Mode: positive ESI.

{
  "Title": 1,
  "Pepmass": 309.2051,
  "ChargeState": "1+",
  "ions": {"67.0542": [37, "C5H7+"], "69.0698": [21, "C5H9+"], "81.0697": [47, "C6H9+"], "93.0696": [31, "C7H9+"], "95.0853": [44, "C7H11+"], "97.0645": [20, "C6H9O+"], "107.0852": [30, "C8H11+"], "109.0645": [33, "C7H9O+"], "109.1009": [100, "C8H13+"], "113.0230": [19, "C5H5O3+ (loss of C13H24O)"], "121.1008": [27, "C9H13+ (loss of C9H16O4)"], "135.0801": [20, "C9H11O+ (loss of C9H18O3)"], "137.0594": [18, "C8H9O2+ (loss of C10H20O2)"], "223.1686": [37, "C14H23O2+ (loss of C4H6O2)"], "241.1791": [36, "C14H25O3+ (loss of C4H4O)"], "263.1999": [19, "C17H27O2+ (loss of CH2O2)"], "291.1946": [80, "C18H27O3+ (loss of H2O)"], "309.2054": [19, "C18H29O4+ (precursor)"]}
}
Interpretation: Composition C18H29O4+; not identified further. Confidence 1.00. Eluted at 319 s.

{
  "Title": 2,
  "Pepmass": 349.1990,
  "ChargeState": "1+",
  "ions": {"123.0437": [11, "C7H7O2+"], "147.0801": [8, "C10H11O+"], "165.0906": [41, "C10H13O2+ (loss of C10H16O3)"], "177.0906": [7, "C11H13O2+ (loss of C9H16O3)"], "183.1012": [37, "C10H15O3+ (loss of C10H14O2)"], "195.1011": [84, "C11H15O3+ (loss of C9H14O2)"], "209.0804": [21, "C11H13O4+ (loss of C9H16O)"], "209.1160": [8, "C12H17O3+ (loss of C8H12O2)"], "221.1166": [16, "C13H17O3+ (loss of C7H12O2)"], "245.1529": [13, "C16H21O2+ (loss of C4H8O3)"], "263.1635": [89, "C16H23O3+ (loss of C4H6O2)"], "264.1669": 9, "277.1791": [26, "C17H25O3+ (loss of C3H4O2)"], "289.1793": [8, "C18H25O3+ (loss of C2H4O2)"], "305.1739": [27, "C18H25O4+ (loss of C2H4O)"], "307.1893": [11, "C18H27O4+ (loss of C2H2O)"], "331.1891": [24, "C20H27O4+ (loss of H2O)"], "349.1996": [100, "C20H29O5+ (precursor)"]}
}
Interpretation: Ion formula probably C20H29O5+. Confidence 0.79. Eluted at 317 s.

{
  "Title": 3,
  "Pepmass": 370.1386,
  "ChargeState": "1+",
  "ions": {"165.0906": 3, "185.0706": [8, "C11H9N2O+ (loss of C8H11NO4)"], "195.1012": [8, "C11H15O3+ (loss of C8H5N3O2)"], "196.1049": 4, "213.0654": [11, "C12H9N2O2+ (loss of C7H11NO3)"], "229.0600": [4, "C12H9N2O3+ (loss of C7H11NO2)"], "229.1560": 8, "236.0811": [16, "C14H10N3O+ (loss of C5H10O4)"], "264.1673": 3, "265.1696": 8, "278.1283": [9, "C17H16N3O+ (loss of C2H4O4)"], "306.1229": [11, "C18H16N3O2+ (loss of CH2O2 + H2O)"], "324.1330": [100, "C18H18N3O3+ (loss of CH2O2)"], "325.1363": 12, "351.2058": 16, "352.1279": [51, "C19H18N3O4+ (loss of H2O)"], "353.1312": 7, "370.1369": [12, "C19H20N3O5+ (precursor)"]}
}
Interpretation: C19H20N3O5+; most likely C19H19N3O5 as [M+H]+. No structure assigned. Confidence 0.99. Eluted at 315 s.

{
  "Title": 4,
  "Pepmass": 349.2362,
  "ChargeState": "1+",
  "ions": {"81.0697": [57, "C6H9+"], "85.0646": [23, "C5H9O+"], "95.0489": [30, "C6H7O+"], "95.0853": [38, "C7H11+"], "99.0802": [19, "C6H11O+"], "107.0853": [17, "C8H11+"], "109.1009": [42, "C8H13+"], "121.1009": [16, "C9H13+"], "123.0437": [54, "C7H7O2+"], "135.1165": [17, "C10H15+"], "141.0542": [35, "C7H9O3+"], "185.0957": [21, "C13H13O+ (loss of C8H20O3)"], "203.1061": [23, "C13H15O2+ (loss of C8H18O2)"], "209.1894": [30, "C14H25O+ (loss of C7H8O3)"], "221.1164": [53, "C13H17O3+ (loss of C8H16O)"], "313.2153": [35, "C21H29O2+ (loss of 2 H2O)"], "331.2256": [39, "C21H31O3+ (loss of H2O)"], "349.2357": [100, "C21H33O4+ (precursor)"]}
}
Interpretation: C21H33O4+; most likely C21H32O4 as [M+H]+. No structure assigned. Likely class: Prenol lipids. Confidence 0.81. Eluted at 333 s.

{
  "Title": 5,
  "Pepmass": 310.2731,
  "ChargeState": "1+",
  "ions": {"71.0854": 3, "83.0852": 3, "93.0697": 3, "95.0853": 3, "99.0802": 3, "113.0832": 4, "120.0804": 3, "133.1008": 3, "159.1163": 2, "209.1166": 9, "230.9817": 2, "237.1114": 7, "260.2367": 3, "275.1998": 5, "292.2626": [100, "C19H34NO+ (loss of H2O)"], "293.2104": 4, "293.2657": 11, "310.2730": [52, "C19H36NO2+ (precursor)"]}
}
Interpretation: Composition C19H36NO2+; not identified further. Confidence 0.99. Eluted at 328 s.

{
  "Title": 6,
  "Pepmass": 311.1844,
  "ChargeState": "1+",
  "ions": {"57.0700": [11, "C4H9+"], "95.0853": 2, "111.0437": 4, "120.0805": 3, "153.0541": [7, "C8H9O3+ (loss of C9H18O2)"], "181.0489": [5, "C9H9O4+ (loss of C8H18O)"], "191.1062": [4, "C12H15O2+ (loss of C5H12O3)"], "209.1166": [100, "C12H17O3+ (loss of C5H10O2)"], "210.1199": 8, "237.1114": [91, "C13H17O4+ (loss of C4H10O)"], "238.1147": 7, "255.1218": [21, "C13H19O5+ (loss of C4H8)"], "275.2007": 2, "292.2626": 15, "293.1741": [9, "C17H25O4+ (loss of H2O)"], "293.2102": 6, "293.2645": 5, "311.1821": [9, "C17H27O5+ (precursor)"]}
}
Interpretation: Ion formula probably C17H27O5+. Confidence 0.83. Eluted at 325 s.

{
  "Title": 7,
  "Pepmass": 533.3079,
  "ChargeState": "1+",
  "ions": {"67.0542": [28, "C5H7+"], "85.0645": [64, "C5H9O+"], "95.0488": [30, "C6H7O+"], "95.0852": [20, "C7H11+"], "113.0593": [67, "C6H9O2+"], "121.1008": [18, "C9H13+"], "145.1008": [20, "C11H13+"], "159.1163": [21, "C12H15+"], "171.1163": [19, "C13H15+"], "251.1786": [59, "C19H23+"], "269.1892": [100, "C19H25O+"], "281.2254": [68, "C21H29+"], "299.2361": [23, "C21H31O+"], "393.2788": [20, "C27H37O2+ (loss of C3H8O6)"], "411.2876": [49, "C27H39O3+ (loss of C3H6O5)"], "457.2561": [37, "C27H37O6+ (loss of C3H8O2)"], "515.2987": [86, "C30H43O7+ (loss of H2O)"], "533.3124": [28, "C30H45O8+ (precursor)"]}
}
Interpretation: C30H45O8+; most likely C30H44O8 as [M+H]+. No structure assigned. Confidence 0.94. Eluted at 317 s.

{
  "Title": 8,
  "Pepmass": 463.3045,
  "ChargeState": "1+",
  "ions": {"81.0696": [13, "C6H9+"], "85.0645": [20, "C5H9O+"], "107.0852": [18, "C8H11+"], "113.0593": [16, "C6H9O2+"], "143.0851": [18, "C11H11+"], "161.0955": [35, "C11H13O+"], "171.1162": [16, "C13H15+"], "173.0955": [31, "C12H13O+"], "191.1060": [94, "C12H15O2+"], "203.1060": [16, "C13H15O2+"], "225.1630": [58, "C17H21+"], "249.1630": [32, "C19H21+"], "267.1735": 58, "285.1839": [100, "C19H25O2+ (loss of C8H18O4)"], "303.1944": [22, "C19H27O3+ (loss of C8H16O3)"], "387.2516": [15, "C24H35O4+ (loss of C3H8O2)"], "445.2933": [41, "C27H41O5+ (loss of H2O)"], "463.3049": [15, "C27H43O6+ (precursor)"]}
}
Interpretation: Composition C27H43O6+; not identified further. Likely class: Steroids and steroid derivatives. Confidence 1.00. Eluted at 323 s.

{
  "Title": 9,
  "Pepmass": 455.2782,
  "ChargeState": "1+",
  "ions": {"69.0698": [14, "C5H9+"], "81.0697": [16, "C6H9+"], "93.0698": [19, "C7H9+"], "95.0853": [25, "C7H11+"], "107.0853": [20, "C8H11+"], "109.1010": [23, "C8H13+"], "111.0802": [14, "C7H11O+"], "119.0852": [15, "C9H11+"], "121.1008": [28, "C9H13+"], "133.1008": [17, "C10H13+"], "147.1163": [18, "C11H15+"], "157.1006": [17, "C12H13+"], "159.1163": [20, "C12H15+"], "175.1111": [14, "C12H15O+"], "195.1193": 14, "253.1944": [100, "C19H25+"], "377.2828": [24, "C27H37O+ (loss of CH2O4)"], "455.2812": [27, "C28H39O5+ (precursor)"]}
}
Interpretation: Ion formula probably C28H39O5+. Confidence 0.78. Eluted at 327 s.

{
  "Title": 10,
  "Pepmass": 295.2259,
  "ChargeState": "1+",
  "ions": {"67.0542": [81, "C5H7+"], "69.0698": [41, "C5H9+"], "79.0540": [39, "C6H7+"], "81.0697": [99, "C6H9+"], "93.0696": [100, "C7H9+"], "95.0852": [68, "C7H11+"], "105.0696": [36, "C8H9+ (loss of C10H22O3)"], "107.0853": [56, "C8H11+ (loss of C10H20O3)"], "109.1009": [40, "C8H13+ (loss of C10H18O3)"], "119.0852": [42, "C9H11+ (loss of C9H20O3)"], "121.1008": [55, "C9H13+ (loss of C9H18O3)"], "123.1164": [30, "C9H15+ (loss of C9H16O3)"], "133.1008": [50, "C10H13+ (loss of C8H18O3)"], "135.1164": [28, "C10H15+ (loss of C8H16O3)"], "147.1164": [45, "C11H15+ (loss of C7H16O3)"], "149.1321": [29, "C11H17+ (loss of C7H14O3)"], "217.1944": [34, "C16H25+ (loss of C2H6O3)"], "277.2153": [96, "C18H29O2+ (loss of H2O)"]}
}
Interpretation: Composition C18H31O3+; not identified further. Confidence 1.00. Eluted at 323 s.

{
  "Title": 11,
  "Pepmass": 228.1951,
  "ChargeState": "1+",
  "ions": {"55.0545": [17, "C4H7+ (loss of C9H19NO2)"], "67.0542": [27, "C5H7+ (loss of C8H19NO2)"], "69.0698": [23, "C5H9+ (loss of C8H17NO2)"], "81.0697": [46, "C6H9+ (loss of C7H17NO2)"], "83.0853": [43, "C6H11+ (loss of C7H15NO2)"], "93.0697": [13, "C7H9+ (loss of C6H17NO2)"], "95.0853": [100, "C7H11+ (loss of C6H15NO2)"], "97.1010": [30, "C7H13+ (loss of C6H13NO2)"], "109.1010": [72, "C8H13+ (loss of C5H13NO2)"], "111.0802": [12, "C7H11O+ (loss of C6H15NO)"], "119.0853": [17, "C9H11+ (loss of C4H15NO2)"], "133.1009": [20, "C10H13+ (loss of C3H13NO2)"], "147.1165": [12, "C11H15+ (loss of C2H11NO2)"], "151.1478": [12, "C11H19+ (loss of C2H7NO2)"], "175.1477": [66, "C13H19+ (loss of 2 H2O + NH3)"], "193.1583": [35, "C13H21O+ (loss of H2O + NH3)"], "211.1686": [12, "C13H23O2+ (loss of NH3)"], "228.1956": [16, "C13H26NO2+ (precursor)"]}
}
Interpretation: Composition C13H26NO2+; not identified further. Likely class: Fatty Acyls. Confidence 1.00. Eluted at 330 s.

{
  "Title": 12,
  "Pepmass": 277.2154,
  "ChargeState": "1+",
  "ions": {"67.0542": [13, "C5H7+"], "81.0697": [18, "C6H9+ (loss of C12H20O2)"], "93.0697": [21, "C7H9+ (loss of C11H20O2)"], "95.0853": [13, "C7H11+ (loss of C11H18O2)"], "105.0696": [10, "C8H9+ (loss of C10H20O2)"], "107.0852": [13, "C8H11+ (loss of C10H18O2)"], "119.0852": [13, "C9H11+ (loss of C9H18O2)"], "121.1009": [16, "C9H13+ (loss of C9H16O2)"], "123.1165": [10, "C9H15+ (loss of C9H14O2)"], "133.1008": [16, "C10H13+ (loss of C8H16O2)"], "147.1164": [17, "C11H15+ (loss of C7H14O2)"], "149.1321": [10, "C11H17+ (loss of C7H12O2)"], "193.1219": [10, "C12H17O2+ (loss of C6H12)"], "207.1374": [14, "C13H19O2+ (loss of C5H10)"], "217.1944": [24, "C16H25+ (loss of C2H4O2)"], "241.1942": [11, "C18H25+ (loss of 2 H2O)"], "259.2050": [12, "C18H27O+ (loss of H2O)"], "277.2154": [100, "C18H29O2+ (precursor)"]}
}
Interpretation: Composition C18H29O2+; not identified further. Likely class: Fatty Acyls. Confidence 1.00. Eluted at 325 s.

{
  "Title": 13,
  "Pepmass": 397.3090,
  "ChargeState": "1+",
  "ions": {"69.0698": [25, "C5H9+"], "81.0697": [18, "C6H9+"], "95.0854": [11, "C7H11+"], "107.0852": [14, "C8H11+"], "109.1009": [22, "C8H13+"], "121.1011": [13, "C9H13+"], "133.1009": [13, "C10H13+"], "145.1010": [12, "C11H13+"], "147.1165": [26, "C11H15+"], "156.0804": 37, "157.1008": [18, "C12H13+"], "159.1163": [13, "C12H15+"], "170.1174": 13, "200.0912": 17, "215.1174": 42, "253.1944": [100, "C19H25+ (loss of C8H16O2)"], "254.1976": 17, "397.3077": [43, "C27H41O2+ (precursor)"]}
}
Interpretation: Composition C27H41O2+; not identified further. Confidence 1.00. Eluted at 318 s.
Ranked candidates: 0.08 diosgenin, CC1CCC2(OC1)OC1CC3C4CC=C5CC(O)CCC5(C)C4CCC3(C)C1C2C as [M+H-H2O]+; 0.03 CC1CCC2(OC1)OC1CC3C4CC=C5CC=CCC5(C)C4CCC3(C)C1C2C as [M+H]+ (in silico); 0.03 Pseudodiosgenin, CC1=C(CCC(C)CO)OC2CC3C4CC=C5CC(O)CCC5(C)C4CCC3(C)C12 as [M+H-H2O]+; 0.86 not listed

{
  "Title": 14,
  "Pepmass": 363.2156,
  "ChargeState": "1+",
  "ions": {"81.0697": [25, "C6H9+"], "95.0489": [29, "C6H7O+"], "95.0853": [30, "C7H11+"], "107.0852": [29, "C8H11+"], "123.0437": [100, "C7H7O2+"], "141.0542": [30, "C7H9O3+"], "201.0905": [30, "C13H13O2+ (loss of C8H18O3)"], "205.1581": [32, "C14H21O+ (loss of C7H10O4)"], "211.1112": 17, "219.1011": [16, "C13H15O3+ (loss of C8H16O2)"], "221.1163": [17, "C13H17O3+ (loss of C8H14O2)"], "223.1685": [61, "C14H23O2+ (loss of C7H8O3)"], "281.1891": [20, "C20H25O+ (loss of CH6O4)"], "299.1994": [18, "C20H27O2+ (loss of CH2O2 + H2O)"], "309.1839": [35, "C21H25O2+ (loss of 3 H2O)"], "327.1943": [50, "C21H27O3+ (loss of 2 H2O)"], "345.2048": [75, "C21H29O4+ (loss of H2O)"], "363.2152": [82, "C21H31O5+ (precursor)"]}
}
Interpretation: C21H31O5+; most likely C21H30O5 as [M+H]+. No structure assigned. Likely class: Prenol lipids. Confidence 0.97. Eluted at 324 s.
Ranked candidates for C21H30O5 [M+H]+: 0.08 Tricycloalternarene K, CC(CCCC(C)C1=CCC2(C)OC3=C(CC12)C(=O)CCC3O)C(=O)O; 0.04 CC(CCCC(C)C1=CCC2(C)OC3=C(CC12)C(=O)C(O)CC3)C(=O)O; 0.03 CC(C=O)=CCCC(C)C1=CCC(C)(O)C1CC1=C(O)CCC(O)C1=O; 0.85 not listed

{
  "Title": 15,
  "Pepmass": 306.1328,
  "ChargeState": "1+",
  "ions": {"59.0492": 2, "81.0698": 2, "95.0853": 2, "113.0594": [9, "C6H9O2+ (loss of C10H11NO3)"], "114.0628": 5, "148.0389": [100, "C8H6NO2+ (loss of C8H14O3)"], "149.0423": 4, "165.0904": 2, "195.1010": [6, "C11H15O3+ (loss of C5H5NO2)"], "263.1628": 3, "287.1655": 3, "288.1223": [22, "C16H18NO4+ (loss of H2O)"]}
}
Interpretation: C16H20NO5+; most likely C16H19NO5 as [M+H]+. No structure assigned. Confidence 0.92. Eluted at 319 s.

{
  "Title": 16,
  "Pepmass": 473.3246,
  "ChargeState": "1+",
  "ions": {"95.0489": [16, "C6H7O+"], "107.0852": [9, "C8H11+"], "109.1009": [10, "C8H13+"], "111.0801": [10, "C7H11O+"], "121.1008": [15, "C9H13+"], "147.1164": [14, "C11H15+"], "157.1007": [23, "C12H13+"], "159.1163": [13, "C12H15+"], "179.1062": [9, "C11H15O2+"], "195.1011": [10, "C11H15O3+"], "253.1944": [67, "C19H25+"], "271.2049": [100, "C19H27O+"], "272.2083": 11, "277.1789": [31, "C17H25O3+ (loss of C12H20O2)"], "319.1893": [19, "C19H27O4+ (loss of C10H18O)"], "395.2930": [50, "C27H39O2+ (loss of C2H6O3)"], "396.2965": 9, "455.3151": [15, "C29H43O4+ (loss of H2O)"]}
}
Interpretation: Composition C29H45O5+; not identified further. Confidence 0.99. Eluted at 333 s.

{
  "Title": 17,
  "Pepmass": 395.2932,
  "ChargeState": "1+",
  "ions": {"69.0698": [26, "C5H9+"], "81.0697": [32, "C6H9+"], "85.0646": [35, "C5H9O+"], "95.0853": [13, "C7H11+"], "99.0802": [17, "C6H11O+"], "109.1009": [15, "C8H13+"], "125.0958": [13, "C8H13O+"], "145.1008": [18, "C11H13+"], "147.1164": [19, "C11H15+"], "157.1007": [24, "C12H13+"], "159.1163": [23, "C12H15+"], "171.1163": [13, "C13H15+"], "213.1630": [30, "C16H21+ (loss of C11H18O2)"], "251.1787": [60, "C19H23+ (loss of C8H16O2)"], "253.1944": [83, "C19H25+ (loss of C8H14O2)"], "281.2253": [13, "C21H29+ (loss of C6H10O2)"], "377.2827": [29, "C27H37O+ (loss of H2O)"], "395.2929": [100, "C27H39O2+ (precursor)"]}
}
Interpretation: Composition C27H39O2+; not identified further. Confidence 1.00. Eluted at 319 s.

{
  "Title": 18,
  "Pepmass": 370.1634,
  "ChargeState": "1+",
  "ions": {"81.0697": [8, "C6H9+"], "95.0852": [9, "C7H11+"], "105.0695": [5, "C8H9+"], "107.0854": [5, "C8H11+"], "109.1009": [6, "C8H13+"], "123.0437": [10, "C7H7O2+"], "141.0908": [5, "C8H13O2+"], "147.0647": [5, "C6H11O4+"], "163.0361": 9, "165.0906": [10, "C10H13O2+"], "184.0753": [12, "C12H10NO+ (loss of C9H14O4)"], "188.0701": [17, "C11H10NO2+ (loss of C10H14O3)"], "195.1011": [100, "C11H15O3+ (loss of C10H9NO2)"], "196.1043": 8, "229.1558": 18, "324.1593": [82, "C20H22NO3+ (loss of CH2O2)"], "325.1625": 12, "370.1638": [13, "C21H24NO5+ (precursor)"]}
}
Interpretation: C21H24NO5+; most likely C21H23NO5 as [M+H]+. No structure assigned. Confidence 0.94. Eluted at 322 s.

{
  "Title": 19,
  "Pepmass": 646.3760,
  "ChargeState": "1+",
  "ions": {"100.1118": [1, "C6H14N+"], "166.1224": [1, "C10H16NO+"], "301.1873": 2, "322.1729": [1, "C14H25N3NaO4+"], "358.2092": [1, "C18H29N3NaO3+"], "360.2260": 1, "390.2349": 1, "392.0667": 1, "393.0697": 1, "449.1317": 1, "456.2815": 1, "576.3710": [3, "C28H51N5NaO6+ (loss of C3H2O2)"], "600.3679": 2, "616.3638": 3, "618.3828": [2, "C30H53N5NaO7+ (loss of CO)"], "628.3658": [13, "C31H51N5NaO7+ (loss of H2O)"], "629.3685": 3, "646.3762": [100, "C31H53N5NaO8+ (precursor)"]}
}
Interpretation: C31H53N5NaO8+; most likely C31H53N5O8 as [M+Na]+. No structure assigned. Likely class: Peptidomimetics. Confidence 0.99. Eluted at 321 s.

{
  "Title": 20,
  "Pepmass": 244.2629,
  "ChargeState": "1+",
  "ions": {"57.0700": [17, "C4H9+ (loss of C11H25NO)"], "62.0601": [25, "C2H8NO+ (loss of C13H26)"], "70.0650": [2, "C4H8N+ (loss of C11H26O)"], "71.0854": [14, "C5H11+ (loss of C10H23NO)"], "85.1009": [8, "C6H13+ (loss of C9H21NO)"], "120.0805": 2, "123.0438": 1, "202.0840": 1, "244.2628": [100, "C15H34NO+ (precursor)"]}
}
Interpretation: Composition C15H34NO+; not identified further. Confidence 1.00. Eluted at 320 s.

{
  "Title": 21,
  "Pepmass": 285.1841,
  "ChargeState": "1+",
  "ions": {"69.0698": [2, "C5H9+"], "81.0697": [2, "C6H9+"], "99.0438": [4, "C5H7O2+ (loss of C14H18)"], "143.0852": [23, "C11H11+ (loss of C8H14O2)"], "157.1007": [3, "C12H13+ (loss of C7H12O2)"], "171.1164": [10, "C13H15+ (loss of C6H10O2)"], "183.1163": [2, "C14H15+ (loss of C5H10O2)"], "185.1321": [3, "C14H17+ (loss of C5H8O2)"], "191.1062": [5, "C12H15O2+ (loss of C7H10)"], "197.1319": [3, "C15H17+ (loss of C4H8O2)"], "212.1554": [18, "C16H20+•"], "213.1607": 2, "225.1633": [5, "C17H21+ (loss of C2H4O2)"], "229.1213": [2, "C15H17O2+ (loss of C4H8)"], "249.1629": [5, "C19H21+ (loss of 2 H2O)"], "267.1734": [8, "C19H23O+ (loss of H2O)"], "268.2630": 4, "285.1841": [100, "C19H25O2+ (precursor)"]}
}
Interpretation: Composition C19H25O2+; not identified further. Confidence 0.96. Eluted at 326 s.

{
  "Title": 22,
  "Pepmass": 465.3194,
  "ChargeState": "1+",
  "ions": {"85.0645": [14, "C5H9O+"], "113.0593": [11, "C6H9O2+"], "121.1008": [8, "C9H13+"], "145.1008": [13, "C11H13+"], "147.1164": [10, "C11H15+"], "161.1319": [8, "C12H17+"], "173.1320": [17, "C13H17+"], "227.1788": [8, "C17H23+"], "251.1787": [17, "C19H23+"], "269.1892": 28, "275.1997": [10, "C18H27O2+ (loss of C9H18O4)"], "287.1996": [100, "C19H27O2+ (loss of C8H18O4)"], "288.2031": 11, "305.2101": [83, "C19H29O3+ (loss of C8H16O3)"], "306.2134": 9, "389.2670": [10, "C24H37O4+ (loss of C3H8O2)"], "447.3088": [30, "C27H43O5+ (loss of H2O)"], "465.3201": [14, "C27H45O6+ (precursor)"]}
}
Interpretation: Composition C27H45O6+; not identified further. Likely class: Steroids and steroid derivatives. Confidence 1.00. Eluted at 328 s.

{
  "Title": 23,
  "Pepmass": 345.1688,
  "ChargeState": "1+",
  "ions": {"95.0489": [7, "C6H7O+"], "97.0646": 2, "123.0437": [100, "C7H7O2+"], "124.0471": 4, "135.0800": 3, "137.0594": [11, "C8H9O2+"], "139.1113": [5, "C9H15O+"], "163.0749": [4, "C10H11O2+ (loss of C10H14O3)"], "165.0906": [18, "C10H13O2+ (loss of C10H12O3)"], "167.1061": [10, "C10H15O2+ (loss of C10H10O3)"], "345.1682": [4, "C20H25O5+ (precursor)"]}
}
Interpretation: Composition C20H25O5+; not identified further. Confidence 1.00. Eluted at 329 s.

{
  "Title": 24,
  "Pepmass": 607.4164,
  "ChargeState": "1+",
  "ions": {"58.0652": [20, "C3H8N+"], "70.0650": [16, "C4H8N+"], "86.0598": [12, "C4H8NO+"], "100.1118": [43, "C6H14N+"], "103.0863": [18, "C4H11N2O+"], "114.0547": [51, "C5H8NO2+"], "157.0967": [100, "C7H13N2O2+"], "183.1487": [61, "C10H19N2O+"], "211.1435": [12, "C11H19N2O2+"], "213.1591": [12, "C11H21N2O2+"], "242.1856": [41, "C12H24N3O2+"], "270.1805": [67, "C13H24N3O3+"], "296.1963": [8, "C15H26N3O3+"], "338.2428": [25, "C18H32N3O3+"], "367.2324": [18, "C18H31N4O4+"], "452.3218": [21, "C23H42N5O4+ (loss of C8H13NO2)"], "480.3167": [32, "C24H42N5O5+ (loss of C7H13NO)"], "607.4163": [31, "C31H55N6O6+ (precursor)"]}
}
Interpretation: C31H55N6O6+; most likely C31H54N6O6 as [M+H]+. No structure assigned. Confidence 0.99. Eluted at 315 s.

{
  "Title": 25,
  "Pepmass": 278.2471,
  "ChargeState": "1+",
  "ions": {"70.0650": [61, "C4H8N+"], "71.0683": 1, "81.0697": 2, "95.0853": 2, "140.0338": 2, "278.2469": [100, "C18H32NO+ (precursor)"]}
}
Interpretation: C18H32NO+; most likely C18H31NO as [M+H]+. No structure assigned. Confidence 0.74. Eluted at 320 s.

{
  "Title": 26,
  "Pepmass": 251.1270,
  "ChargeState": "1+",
  "ions": {"83.0125": [29, "C4H3O2+ (loss of C10H16O2)"], "83.0489": [38, "C5H7O+ (loss of C9H12O3)"], "111.0801": [14, "C7H11O+ (loss of C7H8O3)"], "135.0437": [11, "C8H7O2+ (loss of C6H12O2)"], "139.0386": [69, "C7H7O3+ (loss of C7H12O)"], "139.0749": [10, "C8H11O2+ (loss of C6H8O2)"], "141.0543": [20, "C7H9O3+ (loss of C7H10O)"], "145.1008": [13, "C11H13+ (loss of C3H6O4)"], "167.0698": [15, "C9H11O3+ (loss of C5H8O)"], "173.0957": [11, "C12H13O+ (loss of C2H6O3)"], "177.0905": [8, "C11H13O2+ (loss of C3H6O2)"], "183.0647": [13, "C9H11O4+ (loss of C5H8)"], "191.1061": [13, "C12H15O2+ (loss of C2H4O2)"], "205.1217": [10, "C13H17O2+ (loss of CH2O2)"], "219.1010": [18, "C13H15O3+ (loss of CH4O)"], "223.1322": [13, "C13H19O3+ (loss of CO)"], "233.1163": [12, "C14H17O3+ (loss of H2O)"], "251.1270": [100, "C14H19O4+ (precursor)"]}
}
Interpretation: C14H19O4+; most likely C14H18O4 as [M+H]+. No structure assigned. Likely class: Pyrans. Confidence 0.88. Eluted at 330 s.
Ranked candidates: 0.09 CC=C(C)C1OC1(C)c1cc(OC)c(C)c(=O)o1 as [M+H]+ (in silico); 0.03 COc1cc(C(C)(O)C=C(C)C(C)O)oc(=O)c1C as [M+H-H2O]+; 0.88 not listed

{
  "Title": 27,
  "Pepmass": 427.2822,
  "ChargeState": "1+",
  "ions": {"69.0698": [12, "C5H9+"], "85.0646": [25, "C5H9O+"], "95.0853": [10, "C7H11+"], "97.0645": [9, "C6H9O+"], "113.0593": [14, "C6H9O2+"], "133.1008": [9, "C10H13+"], "143.0853": [27, "C11H11+"], "171.1163": [12, "C13H15+"], "214.1070": 14, "249.1629": [12, "C19H21+ (loss of C8H18O4)"], "253.1941": [13, "C19H25+ (loss of C8H14O4)"], "267.1737": [28, "C19H23O+ (loss of C8H16O3)"], "283.1687": [33, "C19H23O2+ (loss of C8H16O2)"], "285.1842": [100, "C19H25O2+ (loss of C8H14O2)"], "286.1880": 16, "367.2627": [10, "C25H35O2+ (loss of C2H4O2)"], "409.2716": [21, "C27H37O3+ (loss of H2O)"], "427.2821": [49, "C27H39O4+ (precursor)"]}
}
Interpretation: Composition C27H39O4+; not identified further. Confidence 0.99. Eluted at 330 s.

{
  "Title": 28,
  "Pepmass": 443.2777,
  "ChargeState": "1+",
  "ions": {"81.0697": [18, "C6H9+"], "85.0646": [28, "C5H9O+"], "95.0489": [12, "C6H7O+"], "95.0853": [14, "C7H11+"], "113.0594": [25, "C6H9O2+"], "173.0957": [12, "C12H13O+"], "217.1579": [12, "C15H21O+"], "265.1581": [26, "C19H21O+ (loss of C8H18O4)"], "283.1684": [100, "C19H23O2+ (loss of C8H16O3)"], "284.1720": 12, "311.1995": [26, "C21H27O2+ (loss of C6H12O3)"], "367.2252": [25, "C24H31O3+ (loss of C3H8O2)"], "389.2462": [16, "C27H33O2+ (loss of 3 H2O)"], "407.2564": [97, "C27H35O3+ (loss of 2 H2O)"], "408.2597": 18, "425.2661": [78, "C27H37O4+ (loss of H2O)"], "426.2695": 14, "443.2759": [76, "C27H39O5+ (precursor)"]}
}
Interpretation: Composition C27H39O5+; not identified further. Confidence 1.00. Eluted at 333 s.

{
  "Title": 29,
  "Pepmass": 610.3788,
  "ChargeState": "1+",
  "ions": {"70.0650": [19, "C4H8N+"], "100.1118": [100, "C6H14N+"], "141.0654": [18, "C6H9N2O2+"], "159.0760": [14, "C6H11N2O3+"], "166.1221": [9, "C10H16NO+"], "184.1331": [13, "C10H18NO2+"], "194.1171": [56, "C11H16NO2+"], "212.1277": [16, "C11H18NO3+"], "227.1385": [14, "C11H19N2O3+"], "255.1330": [16, "C12H19N2O4+"], "273.1444": [11, "C12H21N2O5+"], "352.1855": [27, "C17H26N3O5+"], "368.2529": [15, "C19H34N3O4+"], "455.2851": [37, "C22H39N4O6+ (loss of C8H13NO2)"], "465.2694": [38, "C23H37N4O6+ (loss of C7H15NO2)"], "483.2799": [17, "C23H39N4O7+ (loss of C7H13NO)"], "582.3839": [15, "C29H52N5O7+ (loss of CO)"], "610.3790": [24, "C30H52N5O8+ (precursor)"]}
}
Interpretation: C30H52N5O8+; most likely C30H51N5O8 as [M+H]+. No structure assigned. Likely class: Peptidomimetics. Confidence 0.95. Eluted at 319 s.

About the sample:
Species: Alternaria
Acquired on: Q Exactive
This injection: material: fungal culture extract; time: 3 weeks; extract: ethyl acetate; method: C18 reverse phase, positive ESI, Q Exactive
Title: Chemical and Genetic Fungal Diversity
